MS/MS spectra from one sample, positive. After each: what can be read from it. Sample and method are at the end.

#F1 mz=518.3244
86.0998: 4; 104.1077: 39 C5H14NO+; 105.1143: 3; 107.0924: 4; 125.0004: 11 C2H6O4P+; 184.0750: 89 C5H15NO4P+; 185.0769: 6; 186.0809: 5; 229.1129: 3; 233.0355: 3; 245.1344: 4 C19H17+; 258.1071: 4; 309.8564: 3; 326.1120: 3; 331.1819: 3; 335.2538: 8; 385.0727: 4; 419.9056: 3; 479.2172: 3; 500.3202: 8; 518.3248: 100 C26H49NO7P+ precursor
Annotation: Fragments are those of a lysophosphatidylcholine. Mass fits LPC 18:3, C26H48NO7P, as [M+H]+. Retention time: 463 s.

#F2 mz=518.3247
86.0970: 5 C5H12N+; 104.1085: 31 C5H14NO+; 125.0012: 6 C2H6O4P+; 183.0832: 2; 184.0745: 58 C5H15NO4P+; 185.0749: 6; 257.0218: 2; 258.1093: 3; 265.0630: 2; 265.1435: 2; 278.0550: 2; 351.9095: 2; 380.8015: 2; 412.8030: 3; 412.9862: 3; 420.0278: 2; 435.0289: 3; 449.0706: 2; 456.7950: 2; 477.0907: 2; 498.4885: 3; 500.3157: 6 C26H47NO6P+; 507.4937: 5; 516.3021: 7; 518.3243: 100 C26H49NO7P+ precursor
Annotation: Level 3: LPC 18:3 | C26H48NO7P | [M+H]+. The chain is known only by its carbons and double bonds. Retention time: 464 s.

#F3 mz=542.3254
104.1086: 52 C5H14NO+; 125.0014: 10 C2H6O4P+; 184.0742: 100 C5H15NO4P+; 185.0787: 7; 498.4969: 7; 507.5018: 9; 507.9989: 4; 524.3114: 4; 542.3257: 90 C28H49NO7P+ precursor
Annotation: [M+H]+ of LPC 20:5, C28H48NO7P (rule-based lipid annotation). Double-bond position and branching are not determined. Retention time: 465 s.

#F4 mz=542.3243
86.0983: 6; 104.1082: 30 C5H14NO+; 125.0015: 8 C2H6O4P+; 166.0629: 2; 184.0746: 63 C5H15NO4P+; 185.0773: 4; 498.4882: 2; 524.3140: 5 C28H47NO6P+; 542.3245: 100 C28H49NO7P+ precursor
Annotation: LPC 20:5, C28H48NO7P, [M+H]+; lysophosphatidylcholine by its class-specific fragments. The chain is known only by its carbons and double bonds. Retention time: 465 s.

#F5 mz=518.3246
81.0705: 7 C6H9+; 86.0994: 7; 104.1080: 36 C5H14NO+; 105.1121: 6; 125.0011: 6 C2H6O4P+; 174.8776: 5; 184.0741: 100 C5H15NO4P+; 186.0849: 6; 187.0304: 6; 187.0759: 6 C12H11O2+; 195.0333: 6; 258.1086: 6; 264.9670: 9; 266.0308: 8; 269.0148: 6; 298.9165: 5; 304.9931: 6; 311.1279: 6 C12H24O7P+; 315.8904: 6; 317.9866: 6; 335.2264: 7; 337.1435: 5 C14H26O7P+; 349.1338: 13; 350.1379: 9 C14H25NO7P+; 350.9732: 6; 362.2743: 6; 382.1656: 6; 407.0208: 6; 419.1983: 7; 450.0001: 7; 461.2138: 10; 480.4882: 8; 498.5057: 7; 507.4943: 21; 515.3758: 8; 518.3273: 55 C26H49NO7P+ precursor
Annotation: Fragments are those of a lysophosphatidylcholine. Mass fits LPC 18:3, C26H48NO7P, as [M+H]+. The chain is known only by its carbons and double bonds. Retention time: 466 s.

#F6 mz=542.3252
86.0961: 5 C5H12N+; 104.1084: 26 C5H14NO+; 125.0025: 6; 184.0747: 56 C5H15NO4P+; 185.0778: 3; 193.0885: 2; 481.2411: 2; 498.4970: 9; 498.9948: 2; 507.5012: 6; 508.0019: 3; 524.3168: 2 C28H47NO6P+; 525.3132: 4; 540.3162: 4; 542.3250: 100 C28H49NO7P+ precursor
Annotation: Level 3: LPC 20:5 | C28H48NO7P | [M+H]+. The chain is known only by its carbons and double bonds. Retention time: 467 s.

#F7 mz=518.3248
86.0968: 10 C5H12N+; 104.1070: 24 C5H14NO+; 125.0015: 11 C2H6O4P+; 166.0634: 4 C5H13NO3P+; 184.0744: 100 C5H15NO4P+; 296.9865: 3; 335.2599: 3; 369.1869: 5; 498.5008: 6; 500.3150: 6 C26H47NO6P+; 507.4998: 5; 518.3261: 87 C26H49NO7P+ precursor
Annotation: [M+H]+ of LPC 18:3, C26H48NO7P (rule-based lipid annotation). Retention time: 468 s.

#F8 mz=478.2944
83.0510: 4; 83.0867: 6 C6H11+; 161.1384: 4; 163.0191: 4; 175.1531: 4; 180.9166: 4; 184.0728: 11; 190.0888: 6; 216.0580: 5; 273.8952: 4; 287.1482: 4; 303.1376: 5 C14H24O5P+; 306.2844: 10; 309.2039: 4; 319.0820: 4; 321.8823: 4; 337.2756: 100 C21H37O3+; 338.2776: 26; 339.2625: 6; 339.7650: 6; 340.2599: 4; 365.0263: 4; 372.9200: 5; 373.0198: 5; 391.6546: 5; 396.0885: 4; 407.0769: 5; 412.9388: 4; 415.1684: 4; 427.3581: 4; 429.0273: 7; 437.9693: 5; 440.1937: 5; 443.1358: 4; 475.3054: 6; 478.2944: 15 C23H45NO7P+ precursor
Annotation: The ion is C23H45NO7P+. Likely class: Glycerophospholipids. Confidence 0.99. Retention time: 477 s.

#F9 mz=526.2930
81.0709: 4 C6H9+; 95.0905: 6; 104.1085: 5; 119.0430: 4; 121.1026: 11 C9H13+; 123.0385: 4; 131.0852: 5; 137.0495: 4; 145.1022: 4 C11H13+; 159.1171: 4 C12H15+; 171.1127: 5; 186.0729: 5; 227.1849: 5; 259.9810: 5; 260.0289: 6; 263.8159: 4; 282.9341: 4; 302.8005: 7; 341.1227: 4; 343.1898: 5 C14H32O7P+; 348.0605: 4; 357.0094: 4; 384.9357: 5; 385.2750: 100 C25H37O3+; 386.2752: 27; 387.1812: 5; 402.0521: 6; 403.2550: 4; 417.2600: 5 C25H38O3P+; 423.1357: 4; 441.0729: 5; 455.9658: 4; 483.8559: 4; 495.0966: 5; 509.9912: 4; 523.3333: 4
Annotation: Fragments are those of a lysophosphatidylethanolamine. Mass fits LPE 22:6, C27H44NO7P, as [M+H]+. Retention time: 481 s.

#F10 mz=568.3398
125.0011: 5 C2H6O4P+; 184.0742: 100 C5H15NO4P+; 185.0777: 7; 568.3380: 36 C30H51NO7P+ precursor
Annotation: [M+H]+ of LPC 22:6, C30H50NO7P; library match, given at the level the spectrum supports. Retention time: 483 s.

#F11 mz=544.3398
77.0394: 3; 104.1078: 6 C5H14NO+; 125.0007: 7 C2H6O4P+; 166.0677: 6; 184.0738: 100 C5H15NO4P+; 185.0812: 6 C9H13O4+; 195.0071: 3; 233.9868: 3; 246.2415: 3; 258.1093: 4; 280.8740: 4; 326.1638: 4; 451.1982: 4; 458.7274: 5; 485.1981: 3; 487.2253: 3; 489.8557: 4; 498.5005: 10; 498.9952: 3; 505.2329: 4; 507.5017: 14; 507.9921: 7; 516.5161: 4; 526.9935: 4; 544.3411: 31 C28H51NO7P+ precursor
Annotation: Fragments are those of a lysophosphatidylcholine. Mass fits LPC 20:4, C28H50NO7P, as [M+H]+. Double-bond position and branching are not determined. Retention time: 484 s.

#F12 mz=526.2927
79.0567: 4; 93.0715: 3; 98.9861: 5; 105.0709: 4; 131.0862: 5 C10H11+; 145.1015: 4; 155.0114: 6 C3H8O5P+; 159.1166: 4; 171.1191: 5; 173.0213: 5 C3H10O6P+; 198.0541: 4 C5H13NO5P+; 216.0630: 5; 293.2257: 3; 311.2402: 9 C22H31O+; 354.2837: 8; 355.2811: 3; 385.2734: 100; 386.2771: 27; 387.2790: 5; 465.2375: 4; 481.2318: 7; 508.2840: 40 C27H43NO6P+; 509.2855: 10; 524.2786: 15; 526.2924: 92 C27H45NO7P+ precursor
Annotation: lysophosphatidylethanolamine; LPE 22:6; C27H44NO7P; [M+H]+. Retention time: 485 s.

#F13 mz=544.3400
86.0978: 6 C5H12N+; 104.1084: 35 C5H14NO+; 125.0011: 9 C2H6O4P+; 184.0743: 78 C5H15NO4P+; 185.0780: 5; 483.2509: 3; 526.3299: 6 C28H49NO6P+; 542.3218: 6; 544.3401: 100 C28H51NO7P+ precursor
Annotation: [M+H]+ of LPC 20:4, C28H50NO7P (rule-based lipid annotation). Double-bond position and branching are not determined. Retention time: 488 s.

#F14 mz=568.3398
86.0979: 5 C5H12N+; 104.1083: 31 C5H14NO+; 105.1109: 2; 125.0011: 7 C2H6O4P+; 184.0748: 58 C5H15NO4P+; 185.0782: 4; 507.2482: 2; 550.3311: 5 C30H49NO6P+; 566.3237: 3; 568.3406: 100 C30H51NO7P+ precursor
Annotation: Fragments are those of a lysophosphatidylcholine. Mass fits LPC 22:6, C30H50NO7P, as [M+H]+. The chain is known only by its carbons and double bonds. Retention time: 489 s.

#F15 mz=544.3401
86.0975: 7 C5H12N+; 104.1083: 39 C5H14NO+; 105.1101: 3; 125.0013: 11 C2H6O4P+; 184.0741: 90 C5H15NO4P+; 185.0761: 5; 483.2458: 3; 526.3292: 7; 542.3188: 4; 544.3398: 100 C28H51NO7P+ precursor
Annotation: Lipid: LPC 20:4 (C28H50NO7P, [M+H]+). Retention time: 489 s.

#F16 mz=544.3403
86.0978: 7 C5H12N+; 104.1083: 54 C5H14NO+; 125.0007: 12 C2H6O4P+; 184.0740: 99 C5H15NO4P+; 185.0779: 11; 483.2571: 4; 484.2559: 3; 498.4893: 6; 507.4987: 4; 526.3254: 4; 542.3196: 12; 544.3402: 100 C28H51NO7P+ precursor
Annotation: lysophosphatidylcholine; LPC 20:4; C28H50NO7P; [M+H]+. The chain is known only by its carbons and double bonds. Retention time: 490 s.

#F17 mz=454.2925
86.0967: 7; 121.0979: 10; 125.0006: 7; 140.0662: 9; 149.1321: 8; 164.9133: 8; 178.9687: 10; 179.1052: 7; 183.1001: 8; 188.9689: 10; 193.9600: 11; 201.0423: 10; 209.0041: 11; 211.9130: 14; 214.9800: 7; 231.0550: 8; 249.0425: 7; 253.0729: 10; 256.9848: 10; 280.8579: 7; 292.1535: 11; 293.1409: 7; 313.2746: 100 C19H37O3+; 314.2745: 42; 319.0095: 11; 320.9699: 7; 336.1597: 10; 350.1277: 10; 359.1087: 8; 394.3115: 7; 395.8408: 13; 396.2415: 7; 397.1864: 7; 401.1796: 9; 419.1820: 9; 430.2158: 8
Annotation: lysophosphatidylethanolamine; LPE 16:0; C21H44NO7P; [M+H]+. Retention time: 491 s.

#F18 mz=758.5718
124.9974: 9; 126.0902: 8; 141.0206: 7; 162.9475: 23; 175.9534: 8; 184.0739: 100 C5H15NO4P+; 186.0830: 9; 264.2655: 8; 282.9583: 10; 310.1560: 10; 311.0976: 7; 311.8887: 7; 350.0887: 8; 353.1885: 9 C19H30O4P+; 384.9954: 8; 388.1863: 10; 430.7435: 8; 447.1852: 11; 465.0364: 7; 482.6544: 8; 522.6763: 9; 527.8038: 8; 545.0199: 7; 574.7291: 7; 577.4694: 8; 607.8794: 7; 650.0740: 8; 664.2484: 7; 670.9926: 7; 688.3649: 8; 693.3851: 8; 702.6348: 7; 712.0560: 9; 728.6284: 8; 733.6096: 8; 758.5734: 38 C42H81NO8P+ precursor
Annotation: phosphatidylcholine; PC 34:2; C42H80NO8P; [M+H]+. Only the total of carbons and double bonds is known. Retention time: 492 s.

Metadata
Species: Mus musculus
MS platform: maXis 4G
This injection: material: portal vein blood plasma; extract: methanol; setting: germ-free; dose: 10x dilution
Project: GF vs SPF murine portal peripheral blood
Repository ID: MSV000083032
